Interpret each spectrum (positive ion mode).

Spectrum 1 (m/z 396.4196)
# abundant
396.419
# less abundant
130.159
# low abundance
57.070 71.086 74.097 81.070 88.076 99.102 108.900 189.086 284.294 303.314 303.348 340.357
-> C26H54NO+; most likely C26H53NO as [M+H]+. No structure assigned. It comes off at 7.4 min.
Peaks: m/z 57.070 C4H9+; m/z 71.086 C5H11+; m/z 74.097 C4H12N+; m/z 81.070 C6H9+; m/z 88.076 C4H10NO+; m/z 130.159 C8H20N+; m/z 340.357 C22H46NO+ loss of C4H8; m/z 396.419 C26H54NO+ (precursor)
Candidates for C26H53NO [M+H]+, with the chance of each: N,N-dibutyloctadecanamide, CCCCCCCCCCCCCCCCCC(=O)N(CCCC)CCCC: 35%; N,N-bis(2-methylpropyl)octadecanamide, CCCCCCCCCCCCCCCCCC(=O)N(CC(C)C)CC(C)C: 7%; none of these: 58%

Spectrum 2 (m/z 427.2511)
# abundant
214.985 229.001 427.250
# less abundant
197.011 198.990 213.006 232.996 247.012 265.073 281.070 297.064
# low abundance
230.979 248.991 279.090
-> Unassigned. It comes off at 7.5 min.

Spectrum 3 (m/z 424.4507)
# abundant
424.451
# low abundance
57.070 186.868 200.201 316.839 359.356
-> The ion is C28H58NO+. It comes off at 7.6 min.
Peaks: m/z 57.070 C4H9+; m/z 200.201 C12H26NO+; m/z 424.451 C28H58NO+ (precursor)
Candidates for C28H57NO [M+H]+, with the chance of each: N-hexadecyldodecanamide, CCCCCCCCCCCCCCCCNC(=O)CCCCCCCCCCC: 35%; N-dodecylhexadecanamide, CCCCCCCCCCCCCCCC(=O)NCCCCCCCCCCCC: 11%; 2-(3-tert-butyl-2-methylundecan-2-yl)oxy-N-decylethanimine, CCCCCCCCCCN=CCOC(C)(C)C(CCCCCCCC)C(C)(C)C: 4%; none of these: 50%

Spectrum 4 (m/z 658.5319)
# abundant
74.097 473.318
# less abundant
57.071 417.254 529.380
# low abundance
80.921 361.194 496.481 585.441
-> Unknown. It comes off at 7.7 min.

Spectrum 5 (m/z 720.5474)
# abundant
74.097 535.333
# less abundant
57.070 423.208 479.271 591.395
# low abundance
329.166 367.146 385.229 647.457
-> Unassigned. It comes off at 7.8 min.

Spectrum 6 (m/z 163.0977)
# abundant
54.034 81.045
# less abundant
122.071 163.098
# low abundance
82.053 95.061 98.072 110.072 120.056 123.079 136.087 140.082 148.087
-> The ion is C8H11N4+. It comes off at 7.8 min.
Peaks: m/z 54.034 C3H4N+; m/z 81.045 C4H5N2+ loss of C4H6N2; m/z 95.061 C5H7N2+ loss of C3H4N2; m/z 122.071 C6H8N3+ loss of C2H3N; m/z 136.087 C7H10N3+ loss of HCN; m/z 163.098 C8H11N4+ (precursor)

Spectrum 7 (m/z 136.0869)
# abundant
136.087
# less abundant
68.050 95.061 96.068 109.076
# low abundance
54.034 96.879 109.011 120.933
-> The ion is C7H10N3+. It comes off at 7.8 min.
Peaks: m/z 54.034 C3H4N+ loss of C4H6N2; m/z 68.050 C4H6N+ loss of C3H4N2; m/z 95.061 C5H7N2+ loss of C2H3N; m/z 109.076 C6H9N2+ loss of HCN; m/z 136.087 C7H10N3+ (precursor)

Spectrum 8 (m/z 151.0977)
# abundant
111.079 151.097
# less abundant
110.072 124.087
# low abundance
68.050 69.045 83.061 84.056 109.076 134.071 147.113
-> The ion is C7H11N4+. It comes off at 7.8 min.
Peaks: m/z 68.050 C4H6N+ loss of C3H5N3; m/z 69.045 C3H5N2+ loss of C4H6N2; m/z 83.061 C4H7N2+ loss of C3H4N2; m/z 84.056 C3H6N3+ loss of C4H5N; m/z 109.076 C6H9N2+ loss of CH2N2; m/z 110.072 C5H8N3+ loss of C2H3N; m/z 124.087 C6H10N3+ loss of HCN; m/z 134.071 C7H8N3+ loss of NH3; m/z 151.097 C7H11N4+ (precursor)

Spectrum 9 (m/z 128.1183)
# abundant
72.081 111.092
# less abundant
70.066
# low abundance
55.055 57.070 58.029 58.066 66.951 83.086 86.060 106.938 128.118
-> C6H14N3+; most likely C6H13N3 as [M+H]+. No structure assigned. It comes off at 7.9 min.
Peaks: m/z 55.055 C4H7+ loss of C2H7N3; m/z 57.070 C4H9+ loss of C2H5N3; m/z 58.066 C3H8N+ loss of C3H6N2; m/z 70.066 C4H8N+ loss of C2H6N2; m/z 72.081 C4H10N+ loss of C2H4N2; m/z 111.092 C6H11N2+ loss of NH3; m/z 128.118 C6H14N3+ (precursor)

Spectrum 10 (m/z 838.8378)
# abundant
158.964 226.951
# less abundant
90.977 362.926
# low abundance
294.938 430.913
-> Unassigned. It comes off at 8.0 min.

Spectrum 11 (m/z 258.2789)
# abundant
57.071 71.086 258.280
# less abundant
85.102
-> The ion is C16H36NO+. It comes off at 8.0 min.
Peaks: m/z 57.071 C4H9+; m/z 71.086 C5H11+; m/z 85.102 C6H13+; m/z 258.280 C16H36NO+ (precursor)

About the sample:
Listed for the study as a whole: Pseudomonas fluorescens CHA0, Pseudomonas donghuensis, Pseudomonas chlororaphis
Instrument: Q Exactive HF
Preparation in this study: Dichloromethane extraction of bacterial cultures; Q Exactive HF LC-MS/MS.
Extract: dichloromethane
Study: Soil Pseudomonas - GAC signal identification
